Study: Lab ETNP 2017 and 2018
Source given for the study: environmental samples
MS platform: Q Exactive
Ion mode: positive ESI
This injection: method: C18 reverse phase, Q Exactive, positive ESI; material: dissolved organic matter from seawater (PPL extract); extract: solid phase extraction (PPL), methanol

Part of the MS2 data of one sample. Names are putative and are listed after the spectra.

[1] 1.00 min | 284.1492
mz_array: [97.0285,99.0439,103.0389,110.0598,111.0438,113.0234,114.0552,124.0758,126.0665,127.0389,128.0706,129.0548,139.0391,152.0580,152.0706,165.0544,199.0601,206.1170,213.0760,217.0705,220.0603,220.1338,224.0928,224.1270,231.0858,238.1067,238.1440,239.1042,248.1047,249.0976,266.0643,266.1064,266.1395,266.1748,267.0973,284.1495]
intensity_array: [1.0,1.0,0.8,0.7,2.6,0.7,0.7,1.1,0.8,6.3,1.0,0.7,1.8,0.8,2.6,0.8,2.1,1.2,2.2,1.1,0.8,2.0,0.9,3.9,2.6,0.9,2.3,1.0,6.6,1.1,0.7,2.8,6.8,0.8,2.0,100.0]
ann: ["C5H5O2+ (loss of C9H17NO3)","C5H7O2+ (loss of C9H15NO3)","C4H7O3+ (loss of C10H15NO2)","C6H8NO+ (loss of C8H14O4)","C6H7O2+ (loss of C8H15NO3)","C5H5O3+ (loss of C9H17NO2)","C5H8NO2+ (loss of C9H14O3)","C7H10NO+ (loss of C7H12O4)",null,"C6H7O3+ (loss of C8H15NO2)","C6H10NO2+ (loss of C8H12O3)","C6H9O3+ (loss of C8H13NO2)","C7H7O3+ (loss of C7H15NO2)",null,"C8H10NO2+ (loss of C6H12O3)","C9H9O3+ (loss of C5H13NO2)","C9H11O5+ (loss of C5H11N)","C12H16NO2+ (loss of C2H6O3)","C10H13O5+ (loss of C4H9N)",null,null,"C13H18NO2+ (loss of CH2O2 + H2O)","C11H14NO4+ (loss of C3H8O)",null,null,"C12H16NO4+ (loss of C2H6O)","C13H20NO3+ (loss of CH2O2)",null,"C14H16O4+•",null,null,null,"C14H20NO4+ (loss of H2O)",null,null,"C14H22NO5+ precursor"]
[2] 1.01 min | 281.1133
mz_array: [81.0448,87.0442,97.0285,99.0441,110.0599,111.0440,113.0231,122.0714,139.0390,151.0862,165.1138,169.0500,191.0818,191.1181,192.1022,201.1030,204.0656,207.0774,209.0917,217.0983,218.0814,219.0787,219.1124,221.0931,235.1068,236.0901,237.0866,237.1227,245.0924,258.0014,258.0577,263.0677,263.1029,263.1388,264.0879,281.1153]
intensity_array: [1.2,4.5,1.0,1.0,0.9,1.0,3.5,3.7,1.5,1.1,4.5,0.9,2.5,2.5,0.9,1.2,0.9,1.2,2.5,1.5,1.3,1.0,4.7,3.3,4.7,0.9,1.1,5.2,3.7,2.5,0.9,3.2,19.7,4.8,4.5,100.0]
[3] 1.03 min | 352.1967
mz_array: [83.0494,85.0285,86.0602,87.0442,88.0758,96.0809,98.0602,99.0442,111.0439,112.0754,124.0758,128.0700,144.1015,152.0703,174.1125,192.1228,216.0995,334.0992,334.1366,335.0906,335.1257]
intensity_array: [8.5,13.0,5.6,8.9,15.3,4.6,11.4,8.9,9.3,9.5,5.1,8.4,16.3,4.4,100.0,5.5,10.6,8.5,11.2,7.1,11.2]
ann: ["C5H7O+","C4H5O2+","C4H8NO+","C4H7O2+","C4H10NO+","C6H10N+","C5H8NO+","C5H7O2+","C6H7O2+","C6H10NO+","C7H10NO+","C6H10NO2+","C7H14NO2+","C8H10NO2+","C8H16NO3+ (loss of C7H14O5)","C8H18NO4+ (loss of C7H12O4)",null,null,null,null,null]
[4] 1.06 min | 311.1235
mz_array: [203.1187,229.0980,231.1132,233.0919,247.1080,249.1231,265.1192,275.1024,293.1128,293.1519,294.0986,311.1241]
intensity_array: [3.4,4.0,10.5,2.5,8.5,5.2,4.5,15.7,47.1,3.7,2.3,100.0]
ann: ["C12H15N2O+ (loss of C2H4O5)","C13H13N2O2+ (loss of CH6O4)","C13H15N2O2+ (loss of CH4O4)","C12H13N2O3+ (loss of C2H6O3)","C13H15N2O3+ (loss of CH2O2 + H2O)","C13H17N2O3+ (loss of CH2O3)","C13H17N2O4+ (loss of CH2O2)","C14H15N2O4+ (loss of 2 H2O)","C14H17N2O5+ (loss of H2O)",null,null,"C14H19N2O6+ precursor"]
[5] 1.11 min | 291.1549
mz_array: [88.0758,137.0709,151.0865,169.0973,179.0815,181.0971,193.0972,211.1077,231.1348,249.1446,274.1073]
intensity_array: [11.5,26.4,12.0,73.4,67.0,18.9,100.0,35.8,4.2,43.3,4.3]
ann: ["C4H10NO+","C7H9N2O+ (loss of C5H14O5)","C8H11N2O+ (loss of C4H12O5)","C8H13N2O2+ (loss of C4H10O4)","C9H11N2O2+ (loss of C3H12O4)","C9H13N2O2+ (loss of C3H10O4)","C10H13N2O2+ (loss of C2H10O4)","C10H15N2O3+ (loss of C2H8O3)","C10H19N2O4+ (loss of C2H4O2)","C10H21N2O5+ (loss of C2H2O)",null]
[6] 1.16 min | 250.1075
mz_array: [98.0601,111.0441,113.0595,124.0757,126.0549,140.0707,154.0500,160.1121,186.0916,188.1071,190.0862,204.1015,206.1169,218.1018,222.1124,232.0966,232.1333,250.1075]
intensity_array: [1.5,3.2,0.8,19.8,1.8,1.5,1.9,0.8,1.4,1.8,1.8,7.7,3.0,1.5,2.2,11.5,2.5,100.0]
ann: ["C5H8NO+ (loss of C8H8O3)","C6H7O2+ (loss of C7H9NO2)","C6H9O2+ (loss of C7H7NO2)","C7H10NO+ (loss of C6H6O3)","C6H8NO2+ (loss of C7H8O2)","C7H10NO2+ (loss of C6H6O2)","C7H8NO3+ (loss of C6H8O)","C11H14N+ (loss of C2H2O4)","C12H12NO+ (loss of CH2O2 + H2O)","C12H14NO+ (loss of CH2O3)","C11H12NO2+ (loss of C2H4O2)","C12H14NO2+ (loss of CH2O2)","C12H16NO2+ (loss of CO2)",null,"C12H16NO3+ (loss of CO)","C13H14NO3+ (loss of H2O)",null,"C13H16NO4+ precursor"]
[7] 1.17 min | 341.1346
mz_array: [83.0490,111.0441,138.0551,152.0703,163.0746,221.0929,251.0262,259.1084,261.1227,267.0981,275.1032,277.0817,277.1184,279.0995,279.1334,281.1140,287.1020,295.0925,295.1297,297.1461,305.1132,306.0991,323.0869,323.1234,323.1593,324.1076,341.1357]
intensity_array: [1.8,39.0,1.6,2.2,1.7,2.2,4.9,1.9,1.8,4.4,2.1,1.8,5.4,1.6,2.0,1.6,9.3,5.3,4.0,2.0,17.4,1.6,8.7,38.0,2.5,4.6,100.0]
ann: ["C5H7O+","C6H7O2+","C7H8NO2+","C8H10NO2+ (loss of C7H11NO5)","C10H11O2+ (loss of C5H10N2O5)","C11H13N2O3+ (loss of C4H8O4)",null,"C14H15N2O3+ (loss of CH6O4)","C14H17N2O3+ (loss of CH4O4)","C12H15N2O5+ (loss of C3H6O2)","C14H15N2O4+ (loss of CH6O3)","C13H13N2O5+ (loss of C2H8O2)","C14H17N2O4+ (loss of CH2O2 + H2O)",null,"C14H19N2O4+ (loss of CH2O3)","C13H17N2O5+ (loss of C2H4O2)","C15H15N2O4+ (loss of 3 H2O)","C13H15N2O6+ (loss of C2H6O)","C14H19N2O5+ (loss of CH2O2)",null,"C15H17N2O5+ (loss of 2 H2O)",null,null,"C15H19N2O6+ (loss of H2O)",null,"C15H18NO7+ (loss of NH3)","C15H21N2O7+ precursor"]
[8] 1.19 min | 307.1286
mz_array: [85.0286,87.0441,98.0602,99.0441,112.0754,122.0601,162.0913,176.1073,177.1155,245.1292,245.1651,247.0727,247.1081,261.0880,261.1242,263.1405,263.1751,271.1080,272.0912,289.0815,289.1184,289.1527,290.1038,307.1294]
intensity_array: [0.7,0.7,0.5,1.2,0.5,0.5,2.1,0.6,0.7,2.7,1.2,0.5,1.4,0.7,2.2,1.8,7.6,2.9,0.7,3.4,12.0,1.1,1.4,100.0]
ann: ["C4H5O2+","C4H7O2+","C5H8NO+","C5H7O2+","C6H10NO+ (loss of C9H9NO4)","C7H8NO+ (loss of C8H11NO4)","C10H12NO+ (loss of C5H7NO4)","C11H14NO+ (loss of C4H5NO4)",null,"C14H17N2O2+ (loss of CH2O3)",null,null,"C13H15N2O3+ (loss of C2H4O2)","C13H13N2O4+ (loss of C2H6O)","C14H17N2O3+ (loss of CH2O2)",null,null,"C15H15N2O3+ (loss of 2 H2O)","C15H14NO4+ (loss of H2O + NH3)",null,"C15H17N2O4+ (loss of H2O)",null,null,"C15H19N2O5+ precursor"]
[9] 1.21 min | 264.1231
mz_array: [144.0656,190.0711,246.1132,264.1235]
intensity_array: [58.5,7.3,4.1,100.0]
ann: ["C6H10NO3+ (loss of C8H8O)",null,"C14H16NO3+ (loss of H2O)","C14H18NO4+ precursor"]
[10] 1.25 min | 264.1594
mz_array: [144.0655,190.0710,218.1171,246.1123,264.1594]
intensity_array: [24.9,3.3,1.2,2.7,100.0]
ann: ["C6H10NO3+ (loss of C9H12)",null,"C13H16NO2+ (loss of C2H6O)",null,"C15H22NO3+ precursor"]
[11] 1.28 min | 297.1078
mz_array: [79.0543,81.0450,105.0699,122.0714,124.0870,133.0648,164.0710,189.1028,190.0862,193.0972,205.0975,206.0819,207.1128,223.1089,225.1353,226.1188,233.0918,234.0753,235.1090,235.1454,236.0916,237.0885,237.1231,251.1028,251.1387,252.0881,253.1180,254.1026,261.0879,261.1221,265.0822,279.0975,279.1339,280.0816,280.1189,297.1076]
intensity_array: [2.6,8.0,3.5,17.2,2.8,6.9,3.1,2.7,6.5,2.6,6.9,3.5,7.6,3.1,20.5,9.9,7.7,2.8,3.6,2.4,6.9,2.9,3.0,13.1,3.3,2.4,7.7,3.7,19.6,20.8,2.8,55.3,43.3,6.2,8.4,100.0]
ann: ["C6H7+","C4H5N2+","C8H9+ (loss of C5H8N2O6)",null,null,"C9H9O+ (loss of C4H8N2O5)","C9H10NO2+ (loss of C4H7NO4)","C11H13N2O+ (loss of C2H4O5)","C11H12NO2+ (loss of C2H5NO4)","C10H13N2O2+ (loss of C3H4O4)","C11H13N2O2+ (loss of C2H4O4)","C11H12NO3+ (loss of C2H5NO3)","C11H15N2O2+ (loss of C2H2O4)",null,null,null,"C12H13N2O3+ (loss of CH2O2 + H2O)","C12H12NO4+ (loss of CH5NO2)",null,null,"C12H14NO4+ (loss of CH3NO2)",null,null,"C12H15N2O4+ (loss of CH2O2)",null,null,"C12H17N2O4+ (loss of CO2)","C12H16NO5+ (loss of HNCO)","C13H13N2O4+ (loss of 2 H2O)",null,"C12H13N2O5+ (loss of CH4O)","C13H15N2O5+ (loss of H2O)",null,"C13H14NO6+ (loss of NH3)",null,"C13H17N2O6+ precursor"]
[12] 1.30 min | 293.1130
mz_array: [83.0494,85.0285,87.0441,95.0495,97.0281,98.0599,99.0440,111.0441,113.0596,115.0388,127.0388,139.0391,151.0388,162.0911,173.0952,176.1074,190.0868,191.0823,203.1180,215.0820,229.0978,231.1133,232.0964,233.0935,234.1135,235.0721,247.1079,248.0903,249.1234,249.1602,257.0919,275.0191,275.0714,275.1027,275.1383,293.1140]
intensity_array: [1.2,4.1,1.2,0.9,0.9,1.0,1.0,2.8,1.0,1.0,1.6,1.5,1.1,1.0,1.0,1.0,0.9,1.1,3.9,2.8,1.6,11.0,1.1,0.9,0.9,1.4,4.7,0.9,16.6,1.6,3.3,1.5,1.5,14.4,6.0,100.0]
ann: ["C5H7O+","C4H5O2+","C4H7O2+","C6H7O+ (loss of C8H10N2O4)","C5H5O2+ (loss of C9H12N2O3)","C5H8NO+ (loss of C9H9NO4)","C5H7O2+ (loss of C9H10N2O3)","C6H7O2+ (loss of C8H10N2O3)","C6H9O2+ (loss of C8H8N2O3)","C5H7O3+ (loss of C9H10N2O2)","C6H7O3+ (loss of C8H10N2O2)","C7H7O3+ (loss of C7H10N2O2)","C8H7O3+ (loss of C6H10N2O2)","C10H12NO+ (loss of C4H5NO4)","C12H13O+ (loss of C2H4N2O4)","C11H14NO+ (loss of C3H3NO4)","C11H12NO2+ (loss of C3H5NO3)","C10H11N2O2+ (loss of C4H6O3)","C12H15N2O+ (loss of C2H2O4)","C12H11N2O2+ (loss of C2H6O3)","C13H13N2O2+ (loss of CH2O2 + H2O)","C13H15N2O2+ (loss of CH2O3)","C13H14NO3+ (loss of CH3NO2)",null,"C13H16NO3+ (loss of CHNO2)","C11H11N2O4+ (loss of C3H6O)","C13H15N2O3+ (loss of CH2O2)",null,"C13H17N2O3+ (loss of CO2)",null,"C14H13N2O3+ (loss of 2 H2O)",null,null,"C14H15N2O4+ (loss of H2O)",null,"C14H17N2O5+ precursor"]
[13] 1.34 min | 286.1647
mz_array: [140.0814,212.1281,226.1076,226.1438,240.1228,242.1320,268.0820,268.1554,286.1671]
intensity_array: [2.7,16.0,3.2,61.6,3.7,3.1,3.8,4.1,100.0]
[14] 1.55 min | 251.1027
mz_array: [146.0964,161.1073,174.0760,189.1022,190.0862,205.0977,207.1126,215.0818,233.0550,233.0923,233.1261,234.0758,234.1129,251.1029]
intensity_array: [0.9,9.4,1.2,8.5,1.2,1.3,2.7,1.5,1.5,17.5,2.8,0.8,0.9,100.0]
ann: ["C10H12N+ (loss of C2H3NO4)","C10H13N2+ (loss of C2H2O4)","C7H12NO4+ (loss of C5H3N)","C11H13N2O+ (loss of CH2O3)","C11H12NO2+ (loss of CH3NO2)","C11H13N2O2+ (loss of CH2O2)","C11H15N2O2+ (loss of CO2)","C12H11N2O2+ (loss of 2 H2O)",null,"C12H13N2O3+ (loss of H2O)",null,"C12H12NO4+ (loss of NH3)",null,"C12H15N2O4+ precursor"]
[15] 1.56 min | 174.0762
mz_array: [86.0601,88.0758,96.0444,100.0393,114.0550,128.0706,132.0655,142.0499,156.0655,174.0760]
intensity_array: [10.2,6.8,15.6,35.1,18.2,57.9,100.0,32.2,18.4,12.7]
ann: ["C4H8NO+ (loss of C3H4O3)","C4H10NO+ (loss of C3H2O3)","C5H6NO+ (loss of C2H6O3)","C4H6NO2+ (loss of C3H6O2)","C5H8NO2+ (loss of C2H4O2)","C6H10NO2+ (loss of CH2O2)","C5H10NO3+ (loss of C2H2O)","C6H8NO3+ (loss of CH4O)","C7H10NO3+ (loss of H2O)","C7H12NO4+ precursor"]
[16] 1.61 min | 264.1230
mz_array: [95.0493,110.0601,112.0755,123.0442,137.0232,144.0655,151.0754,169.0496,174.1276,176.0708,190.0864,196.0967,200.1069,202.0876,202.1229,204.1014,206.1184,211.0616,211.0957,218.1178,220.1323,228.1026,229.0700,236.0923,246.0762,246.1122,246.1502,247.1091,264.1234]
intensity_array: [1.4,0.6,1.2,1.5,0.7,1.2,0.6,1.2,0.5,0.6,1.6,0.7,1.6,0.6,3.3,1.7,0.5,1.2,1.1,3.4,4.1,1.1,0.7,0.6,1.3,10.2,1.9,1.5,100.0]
ann: ["C6H7O+ (loss of C8H11NO3)","C6H8NO+ (loss of C8H10O3)","C6H10NO+ (loss of C8H8O3)","C7H7O2+ (loss of C7H11NO2)","C7H5O3+ (loss of C7H13NO)","C6H10NO3+ (loss of C8H8O)","C9H11O2+ (loss of C5H7NO2)","C8H9O4+ (loss of C6H9N)","C12H16N+ (loss of C2H2O4)","C10H10NO2+ (loss of C4H8O2)","C11H12NO2+ (loss of C3H6O2)","C10H14NO3+ (loss of C4H4O)","C13H14NO+ (loss of CH2O2 + H2O)",null,"C13H16NO+ (loss of CH2O3)","C12H14NO2+ (loss of C2H4O2)","C12H16NO2+ (loss of C2H2O2)",null,"C11H15O4+ (loss of C3H3N)","C13H16NO2+ (loss of CH2O2)","C13H18NO2+ (loss of CO2)","C14H14NO2+ (loss of 2 H2O)",null,"C12H14NO4+ (loss of C2H4)",null,"C14H16NO3+ (loss of H2O)",null,null,"C14H18NO4+ precursor"]
[17] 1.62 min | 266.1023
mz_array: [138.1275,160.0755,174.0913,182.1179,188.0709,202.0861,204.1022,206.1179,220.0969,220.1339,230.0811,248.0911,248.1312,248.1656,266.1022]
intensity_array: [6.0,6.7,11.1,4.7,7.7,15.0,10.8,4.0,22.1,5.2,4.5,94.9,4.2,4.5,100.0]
ann: [null,"C10H10NO+ (loss of C3H6O4)","C11H12NO+ (loss of C2H4O4)","C10H16NO2+ (loss of C3O3)","C11H10NO2+ (loss of C2H6O3)","C12H12NO2+ (loss of CH2O2 + H2O)","C12H14NO2+ (loss of CH2O3)",null,"C12H14NO3+ (loss of CH2O2)",null,"C13H12NO3+ (loss of 2 H2O)","C13H14NO4+ (loss of H2O)",null,null,"C13H16NO5+ precursor"]
[18] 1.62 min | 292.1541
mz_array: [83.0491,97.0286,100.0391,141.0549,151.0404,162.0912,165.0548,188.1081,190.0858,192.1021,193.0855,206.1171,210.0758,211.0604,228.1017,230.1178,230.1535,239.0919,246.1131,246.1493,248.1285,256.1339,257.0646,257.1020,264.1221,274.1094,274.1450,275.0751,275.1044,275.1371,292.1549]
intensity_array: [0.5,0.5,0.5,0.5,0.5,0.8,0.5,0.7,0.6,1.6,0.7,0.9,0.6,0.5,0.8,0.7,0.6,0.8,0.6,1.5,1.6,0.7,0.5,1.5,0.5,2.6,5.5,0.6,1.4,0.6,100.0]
ann: ["C5H7O+","C5H5O2+ (loss of C11H17NO2)","C4H6NO2+ (loss of C12H16O2)","C7H9O3+ (loss of C9H13NO)",null,"C10H12NO+ (loss of C6H10O3)","C9H9O3+ (loss of C7H13NO)",null,"C11H12NO2+ (loss of C5H10O2)","C11H14NO2+ (loss of C5H8O2)","C11H13O3+ (loss of C5H9NO)","C12H16NO2+ (loss of C4H6O2)","C10H12NO4+ (loss of C6H10)",null,"C14H14NO2+ (loss of C2H8O2)","C14H16NO2+ (loss of C2H6O2)","C15H20NO+ (loss of CH2O3)",null,"C14H16NO3+ (loss of C2H6O)","C15H20NO2+ (loss of CH2O2)","C14H18NO3+ (loss of C2H4O)","C16H18NO2+ (loss of 2 H2O)",null,null,"C14H18NO4+ (loss of C2H4)",null,"C16H20NO3+ (loss of H2O)",null,null,null,"C16H22NO4+ precursor"]

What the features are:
1 (284.1492): Tentative composition C14H22NO5+.
2 (281.1133): No confident match or formula.
3 (352.1967): Ion formula C15H30NO8+; adduct and structure open.
4 (311.1235): C14H19N2O6+; most likely C14H18N2O6 as [M+H]+. No structure assigned.
Candidates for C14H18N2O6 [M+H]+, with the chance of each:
- O=C(O)CCCNC1=CC(=O)C(NCCCC(=O)O)=CC1=O, p=0.14
- O=C(O)CCCCNC=CC1=CC(C(=O)O)=NC(C(=O)O)C1 (in silico), p=0.06
- not listed, p=0.80
5 (291.1549): C12H23N2O6+; most likely C12H22N2O6 as [M+H]+. No structure assigned.
6 (250.1075): Ion formula C13H16NO4+; adduct and structure open.
7 (341.1346): Ion formula C15H21N2O7+; adduct and structure open. Another ion of the same compound would help confirm this.
8 (307.1286): Ion formula C15H19N2O5+; adduct and structure open.
9 (264.1231): Ion formula C14H18NO4+; adduct and structure open.
10 (264.1594): Ion formula C15H22NO3+; adduct and structure open.
11 (297.1078): Ion formula C13H17N2O6+; adduct and structure open.
12 (293.1130): Ion formula C14H17N2O5+; adduct and structure open.
13 (286.1647): No annotation.
14 (251.1027): Ion formula C12H15N2O4+; adduct and structure open.
15 (174.0762): C7H12NO4+; most likely C7H11NO4 as [M+H]+. No structure assigned.
16 (264.1230): Ion formula C14H18NO4+; adduct and structure open.
17 (266.1023): Ion formula C13H16NO5+; adduct and structure open.
18 (292.1541): Ion formula C16H22NO4+; adduct and structure open.
